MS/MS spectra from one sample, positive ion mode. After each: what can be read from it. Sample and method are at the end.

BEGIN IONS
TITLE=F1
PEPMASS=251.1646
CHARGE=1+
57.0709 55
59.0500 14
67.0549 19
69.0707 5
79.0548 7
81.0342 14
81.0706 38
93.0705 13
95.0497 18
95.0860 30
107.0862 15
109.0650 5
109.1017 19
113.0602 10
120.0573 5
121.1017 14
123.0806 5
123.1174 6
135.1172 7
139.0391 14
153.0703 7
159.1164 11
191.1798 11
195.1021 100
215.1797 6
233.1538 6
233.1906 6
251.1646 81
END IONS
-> The ion is C15H23O3+. Elutes at 16.0 min.
Assigned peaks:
57.0709 = C4H9+
59.0500 = C3H7O+
67.0549 = C5H7+
69.0707 = C5H9+
79.0548 = C6H7+
81.0342 = C5H5O+
81.0706 = C6H9+
93.0705 = C7H9+
95.0497 = C6H7O+
95.0860 = C7H11+
107.0862 = C8H11+
109.0650 = C7H9O+
109.1017 = C8H13+
113.0602 = C6H9O2+
121.1017 = C9H13+
123.0806 = C8H11O+
123.1174 = C9H15+
135.1172 = C10H15+
139.0391 = C7H7O3+
153.0703 = C12H9+ (loss of C3H14O3)
195.1021 = C11H15O3+ (loss of C4H8)
233.1538 = C15H21O2+ (loss of H2O)
251.1646 = C15H23O3+ (precursor)

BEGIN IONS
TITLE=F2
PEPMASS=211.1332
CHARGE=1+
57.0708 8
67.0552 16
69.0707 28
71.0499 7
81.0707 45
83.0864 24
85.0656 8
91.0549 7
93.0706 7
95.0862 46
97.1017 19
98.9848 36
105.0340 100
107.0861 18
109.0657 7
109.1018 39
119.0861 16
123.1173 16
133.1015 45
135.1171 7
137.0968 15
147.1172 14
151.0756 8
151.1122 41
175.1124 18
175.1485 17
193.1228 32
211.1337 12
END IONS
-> The ion is C12H19O3+. Elutes at 16.0 min.
Assigned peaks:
57.0708 = C4H9+
67.0552 = C5H7+
69.0707 = C5H9+
71.0499 = C4H7O+
81.0707 = C6H9+
83.0864 = C6H11+
85.0656 = C5H9O+
91.0549 = C7H7+
93.0706 = C7H9+
95.0862 = C7H11+
97.1017 = C7H13+
105.0340 = C7H5O+
107.0861 = C8H11+
109.0657 = C7H9O+
109.1018 = C8H13+
119.0861 = C9H11+ (loss of C3H8O3)
123.1173 = C9H15+ (loss of C3H4O3)
133.1015 = C10H13+ (loss of C2H6O3)
135.1171 = C10H15+ (loss of C2H4O3)
137.0968 = C9H13O+ (loss of C3H6O2)
147.1172 = C11H15+ (loss of CH2O2 + H2O)
151.0756 = C9H11O2+ (loss of C3H8O)
151.1122 = C10H15O+ (loss of C2H4O2)
175.1124 = C12H15O+ (loss of 2 H2O)
193.1228 = C12H17O2+ (loss of H2O)
211.1337 = C12H19O3+ (precursor)

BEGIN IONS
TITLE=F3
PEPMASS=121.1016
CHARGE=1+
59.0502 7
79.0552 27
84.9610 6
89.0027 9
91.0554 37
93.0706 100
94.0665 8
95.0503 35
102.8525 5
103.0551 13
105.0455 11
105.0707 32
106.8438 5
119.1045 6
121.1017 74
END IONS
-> The ion is C9H13+. Elutes at 15.9 min.
Assigned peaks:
79.0552 = C6H7+ (loss of C3H6)
91.0554 = C7H7+ (loss of C2H6)
93.0706 = C7H9+ (loss of C2H4)
105.0707 = C8H9+ (loss of CH4)
121.1017 = C9H13+ (precursor)
Possible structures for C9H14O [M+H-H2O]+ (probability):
2-methylocta-3,5,7-trien-2-ol, C=CC=CC=CC(C)(C)O 6%
nona-3,5,7-trien-2-ol, CC=CC=CC=CC(C)O 6%
2,6-dimethylhept-5-en-3-yn-2-ol, CC(C)=CC#CC(C)(C)O 4%
none of these 84%

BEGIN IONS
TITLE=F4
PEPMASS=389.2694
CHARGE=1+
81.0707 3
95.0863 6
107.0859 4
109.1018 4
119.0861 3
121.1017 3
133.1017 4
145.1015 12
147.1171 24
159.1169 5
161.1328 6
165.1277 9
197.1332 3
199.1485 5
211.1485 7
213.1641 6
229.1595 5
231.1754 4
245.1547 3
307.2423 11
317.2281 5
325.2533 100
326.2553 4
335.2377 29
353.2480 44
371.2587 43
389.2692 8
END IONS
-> The ion is C24H37O4+. Likely class: Steroids and steroid derivatives. Elutes at 15.9 min.
Assigned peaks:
95.0863 = C7H11+
109.1018 = C8H13+
145.1015 = C11H13+
147.1171 = C11H15+
159.1169 = C12H15+
161.1328 = C12H17+
165.1277 = C11H17O+
199.1485 = C15H19+
211.1485 = C16H19+
213.1641 = C16H21+
229.1595 = C16H21O+
231.1754 = C16H23O+
307.2423 = C23H31+ (loss of CH6O4)
317.2281 = C24H29+ (loss of H8O4)
325.2533 = C23H33O+ (loss of CH2O2 + H2O)
335.2377 = C24H31O+ (loss of 3 H2O)
353.2480 = C24H33O2+ (loss of 2 H2O)
371.2587 = C24H35O3+ (loss of H2O)
389.2692 = C24H37O4+ (precursor)

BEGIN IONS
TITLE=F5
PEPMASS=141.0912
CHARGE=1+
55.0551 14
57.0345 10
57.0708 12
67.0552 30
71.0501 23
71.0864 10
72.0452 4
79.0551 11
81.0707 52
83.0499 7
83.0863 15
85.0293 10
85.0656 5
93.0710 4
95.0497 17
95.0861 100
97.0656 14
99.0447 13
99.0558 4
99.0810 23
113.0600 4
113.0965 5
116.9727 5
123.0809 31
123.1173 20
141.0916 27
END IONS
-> Likely formula C8H12O2 ([M+H]+, ion C8H13O2+). Elutes at 16.0 min.
Assigned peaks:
55.0551 = C4H7+ (loss of C4H6O2)
57.0345 = C3H5O+ (loss of C5H8O)
57.0708 = C4H9+ (loss of C4H4O2)
67.0552 = C5H7+ (loss of C3H6O2)
71.0501 = C4H7O+ (loss of C4H6O)
71.0864 = C5H11+ (loss of C3H2O2)
79.0551 = C6H7+ (loss of C2H6O2)
81.0707 = C6H9+ (loss of C2H4O2)
83.0499 = C5H7O+ (loss of C3H6O)
83.0863 = C6H11+ (loss of C2H2O2)
85.0293 = C4H5O2+ (loss of C4H8)
85.0656 = C5H9O+ (loss of C3H4O)
95.0497 = C6H7O+ (loss of C2H6O)
95.0861 = C7H11+ (loss of CH2O2)
97.0656 = C6H9O+ (loss of C2H4O)
99.0447 = C5H7O2+ (loss of C3H6)
99.0810 = C6H11O+ (loss of C2H2O)
113.0600 = C6H9O2+ (loss of C2H4)
113.0965 = C7H13O+ (loss of CO)
123.0809 = C8H11O+ (loss of H2O)
141.0916 = C8H13O2+ (precursor)

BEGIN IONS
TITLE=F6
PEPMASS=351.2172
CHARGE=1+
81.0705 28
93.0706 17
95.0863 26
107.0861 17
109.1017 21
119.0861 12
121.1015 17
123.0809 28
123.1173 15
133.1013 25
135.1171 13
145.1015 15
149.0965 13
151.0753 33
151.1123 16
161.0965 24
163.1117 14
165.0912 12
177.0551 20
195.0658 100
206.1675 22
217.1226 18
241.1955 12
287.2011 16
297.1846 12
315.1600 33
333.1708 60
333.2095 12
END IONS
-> Likely formula C20H30O5 ([M+H]+, ion C20H31O5+). Elutes at 15.9 min.
Assigned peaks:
81.0705 = C6H9+
93.0706 = C7H9+
95.0863 = C7H11+
107.0861 = C8H11+
109.1017 = C8H13+
119.0861 = C9H11+
121.1015 = C9H13+
123.0809 = C8H11O+
123.1173 = C9H15+
133.1013 = C10H13+
135.1171 = C10H15+
145.1015 = C11H13+
149.0965 = C10H13O+
151.0753 = C9H11O2+
151.1123 = C10H15O+
161.0965 = C11H13O+
163.1117 = C11H15O+
165.0912 = C10H13O2+
177.0551 = C10H9O3+
195.0658 = C10H11O4+
206.1675 = C14H22O+•
217.1226 = C14H17O2+
241.1955 = C18H25+
287.2011 = C19H27O2+ (loss of CH2O2 + H2O)

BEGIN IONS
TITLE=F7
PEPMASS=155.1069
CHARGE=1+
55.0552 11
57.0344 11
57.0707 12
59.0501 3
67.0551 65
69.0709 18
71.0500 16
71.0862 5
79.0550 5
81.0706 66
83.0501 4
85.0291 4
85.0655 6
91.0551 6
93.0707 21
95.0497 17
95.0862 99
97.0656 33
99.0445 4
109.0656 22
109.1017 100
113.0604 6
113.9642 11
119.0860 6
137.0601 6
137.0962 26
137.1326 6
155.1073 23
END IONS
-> The ion is C9H15O2+. Elutes at 16.0 min.
Assigned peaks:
55.0552 = C4H7+
57.0344 = C3H5O+ (loss of C6H10O)
57.0707 = C4H9+ (loss of C5H6O2)
67.0551 = C5H7+ (loss of C4H8O2)
69.0709 = C5H9+ (loss of C4H6O2)
71.0500 = C4H7O+ (loss of C5H8O)
71.0862 = C5H11+ (loss of C4H4O2)
79.0550 = C6H7+ (loss of C3H8O2)
81.0706 = C6H9+ (loss of C3H6O2)
83.0501 = C5H7O+ (loss of C4H8O)
85.0655 = C5H9O+ (loss of C4H6O)
91.0551 = C7H7+ (loss of C2H8O2)
93.0707 = C7H9+ (loss of C2H6O2)
95.0497 = C6H7O+ (loss of C3H8O)
95.0862 = C7H11+ (loss of C2H4O2)
97.0656 = C6H9O+ (loss of C3H6O)
99.0445 = C5H7O2+ (loss of C4H8)
109.0656 = C7H9O+ (loss of C2H6O)
109.1017 = C8H13+ (loss of CH2O2)
113.0604 = C6H9O2+ (loss of C3H6)
119.0860 = C9H11+ (loss of 2 H2O)
137.0962 = C9H13O+ (loss of H2O)
155.1073 = C9H15O2+ (precursor)

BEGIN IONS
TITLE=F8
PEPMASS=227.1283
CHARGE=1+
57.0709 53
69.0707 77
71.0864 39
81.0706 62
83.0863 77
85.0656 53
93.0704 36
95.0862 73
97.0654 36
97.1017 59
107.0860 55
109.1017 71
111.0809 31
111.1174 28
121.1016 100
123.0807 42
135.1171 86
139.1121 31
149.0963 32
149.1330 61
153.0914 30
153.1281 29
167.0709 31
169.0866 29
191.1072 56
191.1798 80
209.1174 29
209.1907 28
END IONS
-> Likely formula C12H18O4 ([M+H]+, ion C12H19O4+). Elutes at 15.9 min.
Assigned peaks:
57.0709 = C4H9+
69.0707 = C5H9+
71.0864 = C5H11+
81.0706 = C6H9+
83.0863 = C6H11+
85.0656 = C5H9O+
93.0704 = C7H9+
95.0862 = C7H11+
97.0654 = C6H9O+
97.1017 = C7H13+
107.0860 = C8H11+
109.1017 = C8H13+
111.0809 = C7H11O+
111.1174 = C8H15+
121.1016 = C9H13+
123.0807 = C8H11O+
135.1171 = C10H15+ (loss of C2H4O4)
139.1121 = C9H15O+ (loss of C3H4O3)
149.0963 = C10H13O+ (loss of C2H6O3)
149.1330 = C11H17+ (loss of CH2O4)
153.0914 = C9H13O2+ (loss of C3H6O2)
153.1281 = C10H17O+ (loss of C2H2O3)
167.0709 = C9H11O3+ (loss of C3H8O)
169.0866 = C9H13O3+ (loss of C3H6O)
191.1072 = C12H15O2+ (loss of 2 H2O)
209.1174 = C12H17O3+ (loss of H2O)

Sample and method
Sample origin: Mus musculus
Acquired on: Q-Exactive
Study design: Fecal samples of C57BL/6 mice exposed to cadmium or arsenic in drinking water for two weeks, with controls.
This injection: method: nanoLC Q-Exactive positive DDA; strain: C57BL/6; medium: drinking water; material: feces; time: 2 weeks exposure
Data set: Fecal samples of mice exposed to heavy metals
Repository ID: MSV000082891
